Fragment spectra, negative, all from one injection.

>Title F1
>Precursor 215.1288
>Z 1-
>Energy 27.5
153.128 -- 49 [C10H17O- (CH2O3 lost)]
197.119 -- 69 [C11H17O3- (H2O lost)]
215.129 -- 100 [C11H19O4- (precursor)]
$$$$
Ion formula C11H19O4-; adduct and structure open.

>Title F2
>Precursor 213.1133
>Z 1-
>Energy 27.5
123.082 -- 17 [C8H11O- (C3H6O3 lost)]
125.097 -- 4 [C8H13O- (C3H4O3 lost)]
137.097 -- 3 [C9H13O- (C2H4O3 lost)]
139.113 -- 66 [C9H15O- (C2H2O3 lost)]
151.113 -- 9 [C10H15O- (CH2O3 lost)]
169.123 -- 6 [C10H17O2- (CO2 lost)]
213.113 -- 100 [C11H17O4- (precursor)]
$$$$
Ion C11H17O4-, likely [M-H]- of C11H18O4; structure open.

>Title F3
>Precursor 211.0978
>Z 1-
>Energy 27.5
59.014 -- 22 [C2H3O2- (C9H12O2 lost)]
123.045 -- 16 [C7H7O2- (C4H8O2 lost)]
153.056 -- 4 [C8H9O3- (C3H6O lost)]
181.051 -- 100 [C9H9O4- (C2H6 lost)]
196.038 -- 3
196.074 -- 88 [C10H12O4-•]
211.098 -- 21 [C11H15O4- (precursor)]
$$$$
Ion C11H15O4-, likely [M-H]- of C11H16O4; structure open.
Ranked candidates for C11H16O4 [M-H]-: 4-(3-hydroxypropyl)-2,6-dimethoxyphenol, COc1cc(CCCO)cc(OC)c1O, p=0.19 | 5-(3-Hydroxypropyl)-2,3-dimethoxyphenol, COc1cc(CCCO)cc(O)c1OC, p=0.08 | not listed, p=0.73

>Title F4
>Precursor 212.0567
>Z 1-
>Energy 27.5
68.998 -- 4
94.030 -- 5 [C5H4NO- (C4H6O4 lost)]
95.014 -- 16 [C5H3O2- (C4H7NO3 lost)]
108.046 -- 7 [C6H6NO- (C3H4O4 lost)]
109.030 -- 4
136.040 -- 31 [C7H6NO2- (C2H4O3 lost)]
137.024 -- 100 [C7H5O3- (C2H5NO2 lost)]
138.020 -- 4 [C6H4NO3- (C3H6O2 lost)]
139.040 -- 4
152.035 -- 3
168.067 -- 4 [C8H10NO3- (CO2 lost)]
169.051 -- 71 [C8H9O4- (HNCO lost)]
194.046 -- 3
212.057 -- 22 [C9H10NO5- (precursor)]
$$$$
Ion C9H10NO5-, likely [M-H]- of C9H11NO5; structure open.

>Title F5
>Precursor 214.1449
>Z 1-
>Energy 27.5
153.128 -- 34 [C10H17O- (CH3NO2 lost)]
170.155 -- 4 [C10H20NO- (CO2 lost)]
196.134 -- 5 [C11H18NO2- (H2O lost)]
197.118 -- 46 [C11H17O3- (NH3 lost)]
214.145 -- 100 [C11H20NO3- (precursor)]
$$$$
Ion C11H20NO3-, likely [M-H]- of C11H21NO3; structure open. Class: Fatty Acyls.
Ranked candidates for C11H21NO3 [M-H]-: 11-amino-11-oxoundecanoic acid, NC(=O)CCCCCCCCCC(=O)O (in silico), p=0.15 | not listed, p=0.85

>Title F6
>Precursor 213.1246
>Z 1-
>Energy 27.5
58.030 -- 100 [C2H4NO- (C8H13NO2 lost)]
96.009 -- 5 [C4H2NO2- (C6H15NO lost)]
126.129 -- 20 [C8H16N- (C2HNO3 lost)]
152.108 -- 13 [C9H14NO- (CH3NO2 lost)]
169.123 -- 6
169.135 -- 13 [C9H17N2O- (CO2 lost)]
170.118 -- 12 [C9H16NO2- (HNCO lost)]
196.098 -- 7 [C10H14NO3- (NH3 lost)]
213.124 -- 11 [C10H17N2O3- (precursor)]
$$$$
Ion C10H17N2O3-, likely [M-H]- of C10H18N2O3; structure open.

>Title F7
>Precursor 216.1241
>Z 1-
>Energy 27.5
130.087 -- 36 [C6H12NO2- (C4H6O2 lost)]
142.124 -- 7 [C8H16NO- (C2H2O3 lost)]
152.108 -- 3 [C9H14NO- (CH2O2 + H2O lost)]
153.092 -- 3 [C9H13O2- (CH5NO2 lost)]
155.108 -- 5 [C9H15O2- (CH3NO2 lost)]
170.119 -- 51 [C9H16NO2- (CH2O2 lost)]
172.098 -- 14 [C8H14NO3- (C2H4O lost)]
216.124 -- 100 [C10H18NO4- (precursor)]
$$$$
Ion formula C10H18NO4-; adduct and structure open.

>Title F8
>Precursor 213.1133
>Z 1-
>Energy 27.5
151.113 -- 12 [C10H15O- (CH2O3 lost)]
169.123 -- 100 [C10H17O2- (CO2 lost)]
213.113 -- 15 [C11H17O4- (precursor)]
$$$$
Ion C11H17O4-, likely [M-H]- of C11H18O4; structure open.

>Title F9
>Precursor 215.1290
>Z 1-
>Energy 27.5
59.014 -- 1 [C2H3O2- (C9H16O2 lost)]
71.014 -- 1 [C3H3O2- (C8H16O2 lost)]
72.022 -- 1
125.097 -- 1 [C8H13O- (C3H6O3 lost)]
127.113 -- 2 [C8H15O- (C3H4O3 lost)]
141.129 -- 1 [C9H17O- (C2H2O3 lost)]
155.107 -- 1 [C9H15O2- (C2H4O2 lost)]
169.124 -- 1 [C10H17O2- (CH2O2 lost)]
171.103 -- 12 [C9H15O3- (C2H4O lost)]
179.108 -- 2 [C11H15O2- (2 H2O lost)]
185.118 -- 2 [C10H17O3- (CH2O lost)]
197.118 -- 7 [C11H17O3- (H2O lost)]
213.114 -- 5
215.129 -- 100 [C11H19O4- (precursor)]
$$$$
Ion formula C11H19O4-; adduct and structure open.

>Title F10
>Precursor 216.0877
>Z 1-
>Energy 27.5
71.014 -- 10 [C3H3O2- (C6H11NO3 lost)]
88.040 -- 100 [C3H6NO2- (C6H8O3 lost)]
96.993 -- 7 [C4HO3- (C5H13NO2 lost)]
100.077 -- 96 [C5H10NO- (C4H4O4 lost)]
101.061 -- 30 [C5H9O2- (C4H5NO3 lost)]
114.020 -- 8 [C4H4NO3- (C5H10O2 lost)]
115.004 -- 33 [C4H3O4- (C5H11NO lost)]
132.030 -- 4 [C4H6NO4- (C5H8O lost)]
154.087 -- 6 [C8H12NO2- (CH2O3 lost)]
172.098 -- 48 [C8H14NO3- (CO2 lost)]
198.077 -- 11 [C9H12NO4- (H2O lost)]
216.088 -- 72 [C9H14NO5- (precursor)]
$$$$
Ion formula C9H14NO5-; adduct and structure open. Class: Carboxylic acids and derivatives.

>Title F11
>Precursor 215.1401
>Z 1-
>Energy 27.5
98.025 -- 5 [C4H4NO2- (C6H15NO lost)]
99.009 -- 5 [C4H3O3- (C6H16N2 lost)]
100.041 -- 3
114.092 -- 100 [C6H12NO- (C4H7NO2 lost)]
118.051 -- 5 [C4H8NO3- (C6H11N lost)]
197.118 -- 3
$$$$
Ion C10H19N2O3-, likely [M-H]- of C10H20N2O3; structure open.

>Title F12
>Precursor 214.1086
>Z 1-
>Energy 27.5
57.035 -- 38 [C3H5O- (C7H11NO3 lost)]
58.030 -- 23 [C2H4NO- (C8H12O3 lost)]
71.050 -- 3 [C4H7O- (C6H9NO3 lost)]
83.025 -- 3
111.082 -- 30 [C7H11O- (C3H5NO3 lost)]
142.124 -- 3
152.108 -- 27 [C9H14NO- (CH2O3 lost)]
153.092 -- 3
170.119 -- 73 [C9H16NO2- (CO2 lost)]
214.109 -- 100 [C10H16NO4- (precursor)]
$$$$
Ion C10H16NO4-, likely [M-H]- of C10H17NO4; structure open.

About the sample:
Study organism: Astragalus membranaceus
Mass spectrometer: Q Exactive
Dataset: Reference metabolome of Astragalus membranaceus, several tissues, redundant spectra removed
